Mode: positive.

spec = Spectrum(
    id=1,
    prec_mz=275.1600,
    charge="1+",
    peaks=[(275.1617, 117, "C12H23N2O5+ precursor"), (257.1502, 51, "C12H21N2O4+ (H2O lost)"), (233.1497, 236, "C10H21N2O4+ (C2H2O lost)"), (225.1234, 28), (215.1394, 120, "C10H19N2O3+ (C2H4O2 lost)"), (201.1243, 58, "C9H17N2O3+ (C3H6O2 lost)"), (183.1134, 87, "C9H15N2O2+ (C3H8O3 lost)"), (181.0972, 466, "C9H13N2O2+ (C3H10O3 lost)"), (163.0866, 292, "C9H11N2O+"), (154.0863, 241, "C8H12NO2+"), (140.0706, 49, "C7H10NO2+"), (139.0866, 1000, "C7H11N2O+"), (112.0757, 45, "C6H10NO+"), (111.0443, 21)]
)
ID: Composition C12H23N2O5+; not identified further. Retention time: 115 s.

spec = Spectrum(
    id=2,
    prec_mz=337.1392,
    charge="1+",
    peaks=[(337.1399, 1000, "C16H21N2O6+ precursor"), (320.1142, 31, "C16H18NO6+ (NH3 lost)"), (319.1665, 38), (319.1286, 319, "C16H19N2O5+ (H2O lost)"), (319.0918, 67), (301.1161, 60), (291.1314, 69), (291.0945, 56), (277.1163, 23), (275.1386, 24, "C15H19N2O3+ (CH2O3 lost)"), (273.1496, 21), (273.1166, 29), (261.1237, 25, "C14H17N2O3+ (C2H4O3 lost)"), (229.0859, 21, "C14H13O3+"), (227.1069, 22, "C15H15O2+"), (217.1214, 26), (185.0952, 31), (184.0966, 21, "C9H14NO3+"), (161.0973, 26), (145.0649, 25, "C10H9O+"), (143.0856, 20, "C11H11+"), (140.0711, 21, "C7H10NO2+"), (124.0760, 21, "C7H10NO+"), (99.0442, 36, "C5H7O2+"), (95.0492, 24, "C6H7O+"), (87.0443, 22, "C4H7O2+"), (85.0287, 24, "C4H5O2+"), (83.0494, 27, "C5H7O+")]
)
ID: Composition C16H21N2O6+; not identified further. Retention time: 118 s.

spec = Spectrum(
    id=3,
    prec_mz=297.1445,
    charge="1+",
    peaks=[(297.1458, 1000, "C14H21N2O5+ precursor"), (280.1178, 101, "C14H18NO5+ (NH3 lost)"), (279.1339, 230, "C14H19N2O4+ (H2O lost)"), (279.0971, 99), (262.1086, 39, "C14H16NO4+ (H2O + NH3 lost)"), (261.1241, 171, "C14H17N2O3+ (2 H2O lost)"), (253.1181, 26, "C12H17N2O4+ (C2H4O lost)"), (251.1395, 44, "C13H19N2O3+ (CH2O2 lost)"), (251.1028, 42, "C12H15N2O4+ (C2H6O lost)"), (250.9386, 35), (235.1437, 93, "C13H19N2O2+ (CH2O3 lost)"), (234.1128, 30, "C13H16NO3+ (CH5NO2 lost)"), (232.9279, 50), (216.1026, 29, "C13H14NO2+ (CH7NO3 lost)"), (198.1603, 83), (191.0683, 27), (190.0860, 28, "C11H12NO2+"), (189.0904, 28, "C12H13O2+"), (165.1028, 131, "C9H13N2O+"), (161.0959, 28, "C11H13O+"), (149.0599, 27, "C9H9O2+"), (141.1024, 141, "C7H13N2O+"), (124.0762, 27, "C7H10NO+"), (111.0441, 36, "C6H7O2+"), (110.0601, 27, "C6H8NO+"), (100.0756, 81, "C5H10NO+"), (99.0918, 71, "C5H11N2+"), (95.0493, 26, "C6H7O+")]
)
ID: Tentative composition C14H21N2O5+. Retention time: 119 s.

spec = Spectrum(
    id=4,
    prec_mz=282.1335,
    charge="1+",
    peaks=[(282.1337, 1000, "C14H20NO5+ precursor"), (264.1213, 31), (240.1230, 57, "C12H18NO4+ (C2H2O lost)"), (236.1281, 293, "C13H18NO3+ (CH2O2 lost)"), (224.0918, 146, "C11H14NO4+ (C3H6O lost)"), (222.1124, 31, "C12H16NO3+ (C2H4O2 lost)"), (218.1175, 28, "C13H16NO2+ (CH2O2 + H2O lost)"), (206.0812, 22, "C11H12NO3+ (C3H8O2 lost)"), (194.1175, 114, "C11H16NO2+ (C3H4O3 lost)"), (191.1066, 67, "C12H15O2+ (C2H5NO3 lost)"), (190.1225, 16, "C12H16NO+ (C2H4O4 lost)"), (178.0862, 161, "C10H12NO2+"), (176.1068, 25, "C11H14NO+"), (163.1118, 13, "C11H15O+"), (160.0758, 37, "C10H10NO+"), (151.0754, 99, "C9H11O2+"), (149.0961, 98, "C10H13O+"), (134.0963, 13, "C9H12N+"), (133.0648, 14, "C9H9O+"), (132.0807, 22, "C9H10N+"), (131.0857, 21, "C10H11+"), (126.0549, 13, "C6H8NO2+"), (111.0803, 18, "C7H11O+"), (107.0855, 22, "C8H11+"), (105.0700, 25, "C8H9+"), (94.0651, 16, "C6H8N+"), (93.0700, 14, "C7H9+"), (80.0497, 16, "C5H6N+")]
)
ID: Ion C14H20NO5+, likely [M+H]+ of C14H19NO5; structure open. Likely class: Carboxylic acids and derivatives. Retention time: 121 s.
Candidates for C14H19NO5 [M+H]+, with the chance of each: 0.22 CC(=O)C=CC=C(C)C1CNC(C(=O)O)C1CC(=O)O (in silico) | 0.78 something else

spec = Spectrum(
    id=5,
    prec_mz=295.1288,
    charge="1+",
    peaks=[(295.1296, 1000, "C14H19N2O5+ precursor"), (278.1012, 72), (277.1528, 56), (277.1187, 321, "C14H17N2O4+ (H2O lost)"), (277.0814, 61), (259.1081, 91, "C14H15N2O3+ (2 H2O lost)"), (253.1178, 37, "C12H17N2O4+ (C2H2O lost)"), (251.1068, 34), (250.1076, 42, "C13H16NO4+ (CH3NO lost)"), (249.1236, 64, "C13H17N2O3+ (CH2O2 lost)"), (235.1081, 59, "C12H15N2O3+ (C2H4O2 lost)"), (233.1289, 67, "C13H17N2O2+ (CH2O3 lost)"), (232.0972, 53, "C13H14NO3+ (CH5NO2 lost)"), (231.1130, 28, "C13H15N2O2+ (CH2O2 + H2O lost)"), (231.0652, 32, "C13H11O4+ (CH8N2O lost)"), (190.0862, 38, "C11H12NO2+"), (173.0964, 28, "C12H13O+"), (168.0656, 31, "C8H10NO3+"), (161.0963, 42, "C11H13O+"), (145.1015, 28), (124.0761, 37, "C7H10NO+"), (123.0805, 28, "C8H11O+"), (111.0444, 29, "C6H7O2+"), (109.0648, 36, "C7H9O+"), (107.0859, 36, "C8H11+"), (106.0235, 54), (99.0443, 30, "C5H7O2+"), (93.0699, 29, "C7H9+")]
)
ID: Composition C14H19N2O5+; not identified further. Retention time: 122 s.

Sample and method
Source given for the study: environmental samples
Instrument: Q Exactive
This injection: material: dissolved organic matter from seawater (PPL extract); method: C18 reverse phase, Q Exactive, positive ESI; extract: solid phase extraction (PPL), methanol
Data set: Lab ETNP 2017 and 2018
